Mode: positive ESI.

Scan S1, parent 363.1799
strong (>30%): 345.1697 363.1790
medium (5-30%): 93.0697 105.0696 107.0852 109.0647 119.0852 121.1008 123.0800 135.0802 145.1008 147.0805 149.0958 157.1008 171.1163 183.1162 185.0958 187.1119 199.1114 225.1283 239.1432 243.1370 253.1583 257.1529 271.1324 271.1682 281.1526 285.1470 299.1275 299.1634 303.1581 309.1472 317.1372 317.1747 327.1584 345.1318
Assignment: Composition C20H27O6+; not identified further. RT = 5.9 min.
Peak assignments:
- 93.0697: C7H9+
- 105.0696: C8H9+
- 107.0852: C8H11+
- 109.0647: C7H9O+
- 119.0852: C9H11+
- 123.0800: C8H11O+
- 135.0802: C9H11O+
- 147.0805: C10H11O+
- 149.0958: C10H13O+
- 157.1008: C12H13+
- 171.1163: C13H15+
- 183.1162: C14H15+
- 185.0958: C13H13O+
- 187.1119: C13H15O+
- 199.1114: C14H15O+
- 239.1432: C17H19O+
- 243.1370: C16H19O2+
- 253.1583: C18H21O+
- 257.1529: C17H21O2+
- 271.1324: C17H19O3+ (C3H8O3 lost)
- 271.1682: C18H23O2+ (C2H4O4 lost)
- 281.1526: C19H21O2+ (CH6O4 lost)
- 299.1275: C18H19O4+ (C2H8O2 lost)
- 299.1634: C19H23O3+ (CH2O2 + H2O lost)
- 303.1581: C18H23O4+ (C2H4O2 lost)
- 309.1472: C20H21O3+ (3 H2O lost)
- 317.1372: C18H21O5+ (C2H6O lost)
- 317.1747: C19H25O4+ (CH2O2 lost)
- 327.1584: C20H23O4+ (2 H2O lost)
- 345.1697: C20H25O5+ (H2O lost)
- 363.1790: C20H27O6+ precursor

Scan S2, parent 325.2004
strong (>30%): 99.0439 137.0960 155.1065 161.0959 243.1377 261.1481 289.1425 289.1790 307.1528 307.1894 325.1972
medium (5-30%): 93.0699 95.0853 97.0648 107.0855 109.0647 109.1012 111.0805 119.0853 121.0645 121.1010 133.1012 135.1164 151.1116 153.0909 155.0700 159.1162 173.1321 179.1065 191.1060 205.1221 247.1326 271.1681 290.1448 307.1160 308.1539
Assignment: Composition C18H29O5+; not identified further. RT = 6.0 min.
Peak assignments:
- 93.0699: C7H9+
- 95.0853: C7H11+
- 97.0648: C6H9O+
- 99.0439: C5H7O2+
- 107.0855: C8H11+
- 109.0647: C7H9O+
- 109.1012: C8H13+
- 111.0805: C7H11O+
- 119.0853: C9H11+
- 121.0645: C8H9O+
- 135.1164: C10H15+
- 137.0960: C9H13O+
- 151.1116: C10H15O+
- 153.0909: C9H13O2+
- 155.0700: C8H11O3+
- 155.1065: C9H15O2+
- 159.1162: C12H15+
- 161.0959: C11H13O+
- 173.1321: C13H17+
- 179.1065: C11H15O2+
- 191.1060: C12H15O2+
- 205.1221: C13H17O2+
- 243.1377: C16H19O2+ (C2H10O3 lost)
- 247.1326: C15H19O3+ (C3H10O2 lost)
- 261.1481: C16H21O3+ (C2H8O2 lost)
- 271.1681: C18H23O2+ (3 H2O lost)
- 289.1790: C18H25O3+ (2 H2O lost)
- 307.1894: C18H27O4+ (H2O lost)
- 325.1972: C18H29O5+ precursor

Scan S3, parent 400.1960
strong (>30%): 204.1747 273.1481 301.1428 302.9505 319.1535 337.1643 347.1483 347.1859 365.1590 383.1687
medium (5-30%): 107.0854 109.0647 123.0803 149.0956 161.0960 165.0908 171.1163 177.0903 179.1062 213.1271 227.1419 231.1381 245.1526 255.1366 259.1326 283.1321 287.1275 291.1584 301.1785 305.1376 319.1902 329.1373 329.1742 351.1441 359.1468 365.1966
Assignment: Composition C19H30NO8+; not identified further. RT = 6.0 min.
Peak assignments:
- 107.0854: C8H11+
- 109.0647: C7H9O+
- 123.0803: C8H11O+
- 149.0956: C10H13O+
- 161.0960: C11H13O+
- 165.0908: C10H13O2+
- 171.1163: C13H15+
- 177.0903: C11H13O2+
- 179.1062: C11H15O2+
- 204.1747: C14H22N+
- 213.1271: C15H17O+
- 227.1419: C16H19O+
- 231.1381: C15H19O2+
- 245.1526: C16H21O2+
- 255.1366: C17H19O2+
- 259.1326: C16H19O3+
- 273.1481: C17H21O3+
- 283.1321: C18H19O3+
- 287.1275: C17H19O4+
- 291.1584: C17H23O4+
- 301.1428: C18H21O4+ (CH9NO4 lost)
- 305.1376: C17H21O5+ (C2H9NO3 lost)
- 319.1535: C18H23O5+ (CH7NO3 lost)
- 329.1373: C19H21O5+ (H9NO3 lost)
- 337.1643: C18H25O6+ (CH5NO2 lost)
- 347.1483: C19H23O6+ (2 H2O + NH3 lost)
- 351.1441: C18H23O7+ (CH7NO lost)
- 365.1590: C19H25O7+ (H2O + NH3 lost)
- 383.1687: C19H27O8+ (NH3 lost)

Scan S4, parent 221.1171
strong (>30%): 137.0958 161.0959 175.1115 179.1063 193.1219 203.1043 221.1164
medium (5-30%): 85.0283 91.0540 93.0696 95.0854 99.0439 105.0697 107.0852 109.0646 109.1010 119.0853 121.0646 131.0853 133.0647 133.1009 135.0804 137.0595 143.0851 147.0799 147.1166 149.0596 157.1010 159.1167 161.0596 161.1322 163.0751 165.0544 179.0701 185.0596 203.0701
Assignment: Composition C13H17O3+; not identified further. RT = 6.1 min.
Peak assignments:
- 85.0283: C4H5O2+
- 91.0540: C7H7+
- 93.0696: C7H9+
- 95.0854: C7H11+
- 99.0439: C5H7O2+
- 105.0697: C8H9+
- 107.0852: C8H11+
- 109.0646: C7H9O+
- 109.1010: C8H13+
- 119.0853: C9H11+
- 121.0646: C8H9O+
- 131.0853: C10H11+ (C3H6O3 lost)
- 133.0647: C9H9O+ (C4H8O2 lost)
- 135.0804: C9H11O+ (C4H6O2 lost)
- 137.0595: C8H9O2+ (C5H8O lost)
- 137.0958: C9H13O+ (C4H4O2 lost)
- 143.0851: C11H11+ (C2H6O3 lost)
- 147.0799: C10H11O+ (C3H6O2 lost)
- 147.1166: C11H15+ (C2H2O3 lost)
- 149.0596: C9H9O2+ (C4H8O lost)
- 157.1010: C12H13+ (CH2O2 + H2O lost)
- 159.1167: C12H15+ (CH2O3 lost)
- 161.0596: C10H9O2+ (C3H8O lost)
- 161.0959: C11H13O+ (C2H4O2 lost)
- 163.0751: C10H11O2+ (C3H6O lost)
- 165.0544: C9H9O3+ (C4H8 lost)
- 175.1115: C12H15O+ (CH2O2 lost)
- 179.0701: C10H11O3+ (C3H6 lost)
- 179.1063: C11H15O2+ (C2H2O lost)
- 193.1219: C12H17O2+ (CO lost)
- 221.1164: C13H17O3+ precursor

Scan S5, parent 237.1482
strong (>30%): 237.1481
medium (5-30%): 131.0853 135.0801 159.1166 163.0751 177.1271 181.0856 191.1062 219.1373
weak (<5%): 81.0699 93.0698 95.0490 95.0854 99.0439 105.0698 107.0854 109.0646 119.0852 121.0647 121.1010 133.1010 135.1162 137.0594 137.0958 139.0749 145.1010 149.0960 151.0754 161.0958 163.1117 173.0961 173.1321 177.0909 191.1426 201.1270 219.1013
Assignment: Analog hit: Dihydroartemisinin | CC1CCC2C(C)C(O)OC3OC4(C)CCC1C32OO4 | [M+H-2H2O]+ | delta -12.0000 | -C. 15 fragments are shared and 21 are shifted. Ion formula C14H21O3+. Treat the relationship as a lead only. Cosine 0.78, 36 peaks. RT = 6.1 min.
Peak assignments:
- 81.0699: C6H9+
- 93.0698: C7H9+
- 95.0490: C6H7O+
- 95.0854: C7H11+
- 105.0698: C8H9+
- 107.0854: C8H11+
- 109.0646: C7H9O+
- 119.0852: C9H11+
- 121.0647: C8H9O+
- 131.0853: C10H11+
- 135.0801: C9H11O+
- 135.1162: C10H15+
- 137.0594: C8H9O2+
- 137.0958: C9H13O+
- 139.0749: C8H11O2+ (C6H10O lost)
- 149.0960: C10H13O+ (C4H8O2 lost)
- 151.0754: C9H11O2+ (C5H10O lost)
- 159.1166: C12H15+ (C2H6O3 lost)
- 161.0958: C11H13O+ (C3H8O2 lost)
- 163.1117: C11H15O+ (C3H6O2 lost)
- 173.0961: C12H13O+ (C2H8O2 lost)
- 173.1321: C13H17+ (CH2O2 + H2O lost)
- 177.1271: C12H17O+ (C2H4O2 lost)
- 191.1062: C12H15O2+ (C2H6O lost)
- 191.1426: C13H19O+ (CH2O2 lost)
- 201.1270: C14H17O+ (2 H2O lost)
- 219.1373: C14H19O2+ (H2O lost)
- 237.1481: C14H21O3+ precursor

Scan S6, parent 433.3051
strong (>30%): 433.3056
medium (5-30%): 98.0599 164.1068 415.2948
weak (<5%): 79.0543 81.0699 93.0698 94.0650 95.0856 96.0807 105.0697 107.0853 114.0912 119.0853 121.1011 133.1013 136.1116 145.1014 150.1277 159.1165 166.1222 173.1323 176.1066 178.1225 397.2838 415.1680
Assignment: Composition C25H41N2O4+; not identified further. RT = 6.1 min.
Peak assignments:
- 93.0698: C7H9+
- 98.0599: C5H8NO+
- 114.0912: C6H12NO+
- 136.1116: C9H14N+
- 164.1068: C10H14NO+
- 166.1222: C10H16NO+
- 176.1066: C11H14NO+
- 178.1225: C11H16NO+
- 397.2838: C25H37N2O2+ (2 H2O lost)
- 415.2948: C25H39N2O3+ (H2O lost)
- 433.3056: C25H41N2O4+ precursor

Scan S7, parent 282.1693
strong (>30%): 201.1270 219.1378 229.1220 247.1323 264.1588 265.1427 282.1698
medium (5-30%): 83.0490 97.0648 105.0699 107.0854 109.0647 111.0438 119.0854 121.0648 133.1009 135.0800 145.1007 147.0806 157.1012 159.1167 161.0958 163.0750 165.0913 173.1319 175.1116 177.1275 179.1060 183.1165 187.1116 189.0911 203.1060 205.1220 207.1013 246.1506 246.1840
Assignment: Composition C15H24NO4+; not identified further. Likely class: Prenol lipids. RT = 6.1 min.
Peak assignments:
- 83.0490: C5H7O+
- 97.0648: C6H9O+
- 105.0699: C8H9+
- 107.0854: C8H11+
- 109.0647: C7H9O+
- 111.0438: C6H7O2+
- 119.0854: C9H11+
- 121.0648: C8H9O+
- 135.0800: C9H11O+
- 147.0806: C10H11O+
- 157.1012: C12H13+
- 159.1167: C12H15+
- 161.0958: C11H13O+
- 163.0750: C10H11O2+
- 165.0913: C10H13O2+
- 173.1319: C13H17+
- 175.1116: C12H15O+
- 177.1275: C12H17O+
- 179.1060: C11H15O2+
- 183.1165: C14H15+ (CH9NO4 lost)
- 187.1116: C13H15O+ (C2H9NO3 lost)
- 189.0911: C12H13O2+ (C3H11NO2 lost)
- 201.1270: C14H17O+ (CH7NO3 lost)
- 203.1060: C13H15O2+ (C2H9NO2 lost)
- 205.1220: C13H17O2+ (C2H7NO2 lost)
- 207.1013: C12H15O3+ (C3H9NO lost)
- 219.1378: C14H19O2+ (CH5NO2 lost)
- 229.1220: C15H17O2+ (2 H2O + NH3 lost)
- 247.1323: C15H19O3+ (H2O + NH3 lost)
- 264.1588: C15H22NO3+ (H2O lost)
- 265.1427: C15H21O4+ (NH3 lost)
- 282.1698: C15H24NO4+ precursor

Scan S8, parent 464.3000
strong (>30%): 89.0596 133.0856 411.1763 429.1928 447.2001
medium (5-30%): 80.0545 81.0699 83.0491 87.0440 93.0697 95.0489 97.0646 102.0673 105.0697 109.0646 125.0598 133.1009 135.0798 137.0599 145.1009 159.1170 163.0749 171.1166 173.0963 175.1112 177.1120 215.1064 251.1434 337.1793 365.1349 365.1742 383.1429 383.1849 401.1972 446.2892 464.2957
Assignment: Composition C26H42NO6+; not identified further. RT = 6.1 min.
Peak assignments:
- 81.0699: C6H9+
- 83.0491: C5H7O+
- 87.0440: C4H7O2+
- 93.0697: C7H9+
- 95.0489: C6H7O+
- 97.0646: C6H9O+
- 105.0697: C8H9+
- 109.0646: C7H9O+
- 125.0598: C7H9O2+
- 135.0798: C9H11O+
- 137.0599: C8H9O2+
- 159.1170: C12H15+
- 163.0749: C10H11O2+
- 171.1166: C13H15+
- 173.0963: C12H13O+
- 175.1112: C12H15O+
- 215.1064: C14H15O2+
- 251.1434: C18H19O+
- 446.2892: C26H40NO5+ (H2O lost)
- 464.2957: C26H42NO6+ precursor

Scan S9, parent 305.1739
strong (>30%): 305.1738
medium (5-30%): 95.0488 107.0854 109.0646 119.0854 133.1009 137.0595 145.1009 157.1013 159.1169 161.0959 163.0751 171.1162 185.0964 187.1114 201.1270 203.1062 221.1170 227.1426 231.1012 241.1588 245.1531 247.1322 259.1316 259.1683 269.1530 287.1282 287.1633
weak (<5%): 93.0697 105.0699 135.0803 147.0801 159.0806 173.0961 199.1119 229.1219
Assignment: Composition C18H25O4+; not identified further. RT = 6.1 min.
Peak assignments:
- 93.0697: C7H9+
- 95.0488: C6H7O+
- 105.0699: C8H9+
- 107.0854: C8H11+
- 109.0646: C7H9O+
- 119.0854: C9H11+
- 135.0803: C9H11O+
- 137.0595: C8H9O2+
- 147.0801: C10H11O+
- 157.1013: C12H13+
- 159.0806: C11H11O+
- 159.1169: C12H15+
- 161.0959: C11H13O+
- 163.0751: C10H11O2+
- 171.1162: C13H15+
- 173.0961: C12H13O+
- 185.0964: C13H13O+
- 187.1114: C13H15O+
- 199.1119: C14H15O+
- 201.1270: C14H17O+
- 203.1062: C13H15O2+
- 221.1170: C13H17O3+ (C5H8O lost)
- 227.1426: C16H19O+ (C2H6O3 lost)
- 229.1219: C15H17O2+ (C3H8O2 lost)
- 231.1012: C14H15O3+ (C4H10O lost)
- 241.1588: C17H21O+ (CH2O2 + H2O lost)
- 245.1531: C16H21O2+ (C2H4O2 lost)
- 247.1322: C15H19O3+ (C3H6O lost)
- 259.1316: C16H19O3+ (C2H6O lost)
- 259.1683: C17H23O2+ (CH2O2 lost)
- 269.1530: C18H21O2+ (2 H2O lost)
- 287.1633: C18H23O3+ (H2O lost)
- 305.1738: C18H25O4+ precursor

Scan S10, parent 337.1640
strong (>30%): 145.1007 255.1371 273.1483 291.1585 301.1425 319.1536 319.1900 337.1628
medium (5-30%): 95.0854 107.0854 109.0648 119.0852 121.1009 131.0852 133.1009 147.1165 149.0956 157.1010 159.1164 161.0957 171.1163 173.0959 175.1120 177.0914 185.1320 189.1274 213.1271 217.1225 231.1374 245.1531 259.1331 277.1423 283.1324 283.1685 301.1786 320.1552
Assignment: Likely formula C18H24O6 ([M+H]+, ion C18H25O6+). RT = 6.1 min.
Peak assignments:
- 95.0854: C7H11+
- 107.0854: C8H11+
- 109.0648: C7H9O+
- 119.0852: C9H11+
- 131.0852: C10H11+
- 147.1165: C11H15+
- 149.0956: C10H13O+
- 157.1010: C12H13+
- 159.1164: C12H15+
- 161.0957: C11H13O+
- 171.1163: C13H15+
- 173.0959: C12H13O+
- 175.1120: C12H15O+
- 177.0914: C11H13O2+
- 185.1320: C14H17+
- 189.1274: C13H17O+
- 213.1271: C15H17O+
- 217.1225: C14H17O2+
- 231.1374: C15H19O2+
- 245.1531: C16H21O2+ (C2H4O4 lost)
- 255.1371: C17H19O2+ (CH6O4 lost)
- 259.1331: C16H19O3+ (C2H6O3 lost)
- 273.1483: C17H21O3+ (CH2O2 + H2O lost)
- 277.1423: C16H21O4+ (C2H4O2 lost)
- 283.1324: C18H19O3+ (3 H2O lost)
- 291.1585: C17H23O4+ (CH2O2 lost)
- 301.1425: C18H21O4+ (2 H2O lost)
- 319.1536: C18H23O5+ (H2O lost)
- 337.1628: C18H25O6+ precursor

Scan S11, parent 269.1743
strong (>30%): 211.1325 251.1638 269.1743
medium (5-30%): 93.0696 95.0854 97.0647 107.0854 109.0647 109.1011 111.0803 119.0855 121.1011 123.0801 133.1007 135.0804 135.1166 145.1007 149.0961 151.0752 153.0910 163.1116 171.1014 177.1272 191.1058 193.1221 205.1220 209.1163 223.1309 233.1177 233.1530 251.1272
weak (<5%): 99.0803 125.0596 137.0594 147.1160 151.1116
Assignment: Composition C15H25O4+; not identified further. RT = 6.2 min.
Peak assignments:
- 93.0696: C7H9+
- 95.0854: C7H11+
- 97.0647: C6H9O+
- 99.0803: C6H11O+
- 107.0854: C8H11+
- 109.0647: C7H9O+
- 109.1011: C8H13+
- 111.0803: C7H11O+
- 119.0855: C9H11+
- 123.0801: C8H11O+
- 125.0596: C7H9O2+
- 135.0804: C9H11O+
- 135.1166: C10H15+
- 137.0594: C8H9O2+
- 147.1160: C11H15+
- 149.0961: C10H13O+
- 151.0752: C9H11O2+
- 151.1116: C10H15O+
- 153.0910: C9H13O2+
- 163.1116: C11H15O+
- 171.1014: C9H15O3+ (C6H10O lost)
- 177.1272: C12H17O+ (C3H8O3 lost)
- 191.1058: C12H15O2+ (C3H10O2 lost)
- 193.1221: C12H17O2+ (C3H8O2 lost)
- 205.1220: C13H17O2+ (C2H8O2 lost)
- 209.1163: C12H17O3+ (C3H8O lost)
- 211.1325: C12H19O3+ (C3H6O lost)
- 233.1530: C15H21O2+ (2 H2O lost)
- 251.1638: C15H23O3+ (H2O lost)
- 269.1743: C15H25O4+ precursor

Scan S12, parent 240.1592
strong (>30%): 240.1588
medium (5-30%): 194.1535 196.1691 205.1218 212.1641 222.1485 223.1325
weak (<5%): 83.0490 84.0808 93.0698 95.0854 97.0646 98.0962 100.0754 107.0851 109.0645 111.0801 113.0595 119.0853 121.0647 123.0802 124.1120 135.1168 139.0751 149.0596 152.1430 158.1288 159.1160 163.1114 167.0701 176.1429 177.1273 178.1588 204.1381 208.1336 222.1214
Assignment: Composition C13H22NO3+; not identified further. RT = 6.2 min.
Peak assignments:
- 83.0490: C5H7O+
- 84.0808: C5H10N+
- 93.0698: C7H9+
- 95.0854: C7H11+
- 97.0646: C6H9O+
- 98.0962: C6H12N+
- 100.0754: C5H10NO+
- 107.0851: C8H11+
- 109.0645: C7H9O+
- 111.0801: C7H11O+
- 113.0595: C6H9O2+
- 119.0853: C9H11+
- 121.0647: C8H9O+
- 123.0802: C8H11O+
- 124.1120: C8H14N+
- 135.1168: C10H15+
- 139.0751: C8H11O2+
- 152.1430: C10H18N+ (C3H4O3 lost)
- 159.1160: C12H15+ (CH7NO3 lost)
- 163.1114: C11H15O+ (C2H7NO2 lost)
- 167.0701: C9H11O3+ (C4H11N lost)
- 176.1429: C12H18N+ (CH2O2 + H2O lost)
- 177.1273: C12H17O+ (CH5NO2 lost)
- 178.1588: C12H20N+ (CH2O3 lost)
- 194.1535: C12H20NO+ (CH2O2 lost)
- 196.1691: C12H22NO+ (CO2 lost)
- 204.1381: C13H18NO+ (2 H2O lost)
- 205.1218: C13H17O2+ (H2O + NH3 lost)
- 208.1336: C12H18NO2+ (CH4O lost)
- 212.1641: C12H22NO2+ (CO lost)
- 222.1485: C13H20NO2+ (H2O lost)
- 223.1325: C13H19O3+ (NH3 lost)
- 240.1588: C13H22NO3+ precursor

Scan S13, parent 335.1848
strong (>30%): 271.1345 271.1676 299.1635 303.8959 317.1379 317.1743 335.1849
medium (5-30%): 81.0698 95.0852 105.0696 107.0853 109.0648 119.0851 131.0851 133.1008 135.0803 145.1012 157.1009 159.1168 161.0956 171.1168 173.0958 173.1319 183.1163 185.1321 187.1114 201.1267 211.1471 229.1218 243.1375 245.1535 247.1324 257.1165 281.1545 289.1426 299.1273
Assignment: Composition C19H27O5+; not identified further. RT = 6.2 min.
Peak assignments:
- 81.0698: C6H9+
- 95.0852: C7H11+
- 105.0696: C8H9+
- 107.0853: C8H11+
- 109.0648: C7H9O+
- 119.0851: C9H11+
- 131.0851: C10H11+
- 135.0803: C9H11O+
- 157.1009: C12H13+
- 159.1168: C12H15+
- 161.0956: C11H13O+
- 171.1168: C13H15+
- 173.0958: C12H13O+
- 173.1319: C13H17+
- 183.1163: C14H15+
- 185.1321: C14H17+
- 187.1114: C13H15O+
- 201.1267: C14H17O+
- 211.1471: C16H19+
- 229.1218: C15H17O2+
- 243.1375: C16H19O2+ (C3H8O3 lost)
- 245.1535: C16H21O2+ (C3H6O3 lost)
- 247.1324: C15H19O3+ (C4H8O2 lost)
- 257.1165: C16H17O3+ (C3H10O2 lost)
- 289.1426: C17H21O4+ (C2H6O lost)
- 299.1635: C19H23O3+ (2 H2O lost)
- 317.1743: C19H25O4+ (H2O lost)
- 335.1849: C19H27O5+ precursor

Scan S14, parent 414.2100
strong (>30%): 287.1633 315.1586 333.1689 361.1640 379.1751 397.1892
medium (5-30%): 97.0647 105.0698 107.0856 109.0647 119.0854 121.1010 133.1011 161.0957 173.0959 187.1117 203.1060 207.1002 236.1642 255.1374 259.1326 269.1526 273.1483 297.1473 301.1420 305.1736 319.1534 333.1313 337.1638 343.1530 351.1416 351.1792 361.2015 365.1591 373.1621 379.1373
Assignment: Likely formula C20H28O8 ([M+NH4]+, ion C20H32NO8+). RT = 6.2 min.
Peak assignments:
- 97.0647: C6H9O+
- 105.0698: C8H9+
- 107.0856: C8H11+
- 109.0647: C7H9O+
- 119.0854: C9H11+
- 161.0957: C11H13O+
- 173.0959: C12H13O+
- 187.1117: C13H15O+
- 203.1060: C13H15O2+
- 207.1002: C12H15O3+
- 236.1642: C14H22NO2+
- 255.1374: C17H19O2+
- 269.1526: C18H21O2+
- 273.1483: C17H21O3+
- 287.1633: C18H23O3+
- 297.1473: C19H21O3+
- 301.1420: C18H21O4+
- 305.1736: C18H25O4+
- 315.1586: C19H23O4+ (CH9NO4 lost)
- 319.1534: C18H23O5+ (C2H9NO3 lost)
- 333.1689: C19H25O5+ (CH7NO3 lost)
- 337.1638: C18H25O6+ (C2H7NO2 lost)
- 343.1530: C20H23O5+ (H9NO3 lost)
- 351.1792: C19H27O6+ (CH5NO2 lost)
- 361.1640: C20H25O6+ (2 H2O + NH3 lost)
- 365.1591: C19H25O7+ (CH7NO lost)
- 379.1751: C20H27O7+ (H2O + NH3 lost)

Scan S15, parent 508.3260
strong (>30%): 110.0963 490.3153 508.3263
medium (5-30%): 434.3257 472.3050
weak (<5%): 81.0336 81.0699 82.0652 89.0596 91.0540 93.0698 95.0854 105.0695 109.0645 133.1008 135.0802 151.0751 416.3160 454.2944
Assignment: Composition C28H46NO7+; not identified further. RT = 6.2 min.
Peak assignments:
- 93.0698: C7H9+
- 110.0963: C7H12N+
- 416.3160: C26H42NO3+ (C2H4O4 lost)
- 434.3257: C26H44NO4+ (C2H2O3 lost)
- 472.3050: C28H42NO5+ (2 H2O lost)
- 490.3153: C28H44NO6+ (H2O lost)
- 508.3263: C28H46NO7+ precursor

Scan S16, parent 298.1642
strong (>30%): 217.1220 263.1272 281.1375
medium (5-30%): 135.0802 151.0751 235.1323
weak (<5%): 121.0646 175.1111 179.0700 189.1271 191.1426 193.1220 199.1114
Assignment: Likely formula C15H20O5 ([M+NH4]+, ion C15H24NO5+). RT = 6.3 min.
Peak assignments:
- 121.0646: C8H9O+
- 135.0802: C9H11O+
- 151.0751: C9H11O2+
- 179.0700: C10H11O3+
- 189.1271: C13H17O+
- 217.1220: C14H17O2+ (CH7NO3 lost)
- 235.1323: C14H19O3+ (CH5NO2 lost)
- 263.1272: C15H19O4+ (H2O + NH3 lost)
- 281.1375: C15H21O5+ (NH3 lost)

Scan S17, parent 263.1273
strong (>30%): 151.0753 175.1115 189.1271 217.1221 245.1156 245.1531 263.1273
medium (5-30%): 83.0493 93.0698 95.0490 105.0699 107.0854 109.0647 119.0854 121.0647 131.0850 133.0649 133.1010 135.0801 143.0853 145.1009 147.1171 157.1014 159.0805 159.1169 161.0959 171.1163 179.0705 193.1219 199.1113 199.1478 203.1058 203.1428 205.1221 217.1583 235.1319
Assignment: Composition C15H19O4+; not identified further. Co-elutes with S16, which gives this ion as a fragment: possibly formed in the source. RT = 6.3 min.
Peak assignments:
- 83.0493: C5H7O+
- 93.0698: C7H9+
- 95.0490: C6H7O+
- 105.0699: C8H9+
- 107.0854: C8H11+
- 109.0647: C7H9O+
- 119.0854: C9H11+
- 121.0647: C8H9O+
- 131.0850: C10H11+
- 133.0649: C9H9O+
- 135.0801: C9H11O+
- 143.0853: C11H11+
- 147.1171: C11H15+
- 151.0753: C9H11O2+
- 157.1014: C12H13+
- 159.0805: C11H11O+
- 159.1169: C12H15+
- 161.0959: C11H13O+
- 171.1163: C13H15+ (C2H4O4 lost)
- 175.1115: C12H15O+ (C3H4O3 lost)
- 179.0705: C10H11O3+ (C5H8O lost)
- 189.1271: C13H17O+ (C2H2O3 lost)
- 193.1219: C12H17O2+ (C3H2O2 lost)
- 199.1113: C14H15O+ (CH2O2 + H2O lost)
- 203.1058: C13H15O2+ (C2H4O2 lost)
- 205.1221: C13H17O2+ (C2H2O2 lost)
- 217.1221: C14H17O2+ (CH2O2 lost)
- 235.1319: C14H19O3+ (CO lost)
- 263.1273: C15H19O4+ precursor

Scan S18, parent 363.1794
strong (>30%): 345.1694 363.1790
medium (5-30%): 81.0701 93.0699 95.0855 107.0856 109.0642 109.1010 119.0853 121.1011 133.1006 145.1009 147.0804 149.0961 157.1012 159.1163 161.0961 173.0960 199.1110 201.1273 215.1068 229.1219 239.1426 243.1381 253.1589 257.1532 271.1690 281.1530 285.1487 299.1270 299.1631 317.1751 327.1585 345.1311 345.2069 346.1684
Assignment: Composition C20H27O6+; not identified further. RT = 6.3 min.
Peak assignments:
- 81.0701: C6H9+
- 93.0699: C7H9+
- 95.0855: C7H11+
- 107.0856: C8H11+
- 109.0642: C7H9O+
- 109.1010: C8H13+
- 119.0853: C9H11+
- 147.0804: C10H11O+
- 149.0961: C10H13O+
- 157.1012: C12H13+
- 159.1163: C12H15+
- 161.0961: C11H13O+
- 173.0960: C12H13O+
- 199.1110: C14H15O+
- 201.1273: C14H17O+
- 215.1068: C14H15O2+
- 229.1219: C15H17O2+
- 239.1426: C17H19O+
- 243.1381: C16H19O2+
- 253.1589: C18H21O+
- 257.1532: C17H21O2+
- 271.1690: C18H23O2+ (C2H4O4 lost)
- 281.1530: C19H21O2+ (CH6O4 lost)
- 285.1487: C18H21O3+ (C2H6O3 lost)
- 299.1270: C18H19O4+ (C2H8O2 lost)
- 299.1631: C19H23O3+ (CH2O2 + H2O lost)
- 317.1751: C19H25O4+ (CH2O2 lost)
- 327.1585: C20H23O4+ (2 H2O lost)
- 345.1694: C20H25O5+ (H2O lost)
- 363.1790: C20H27O6+ precursor
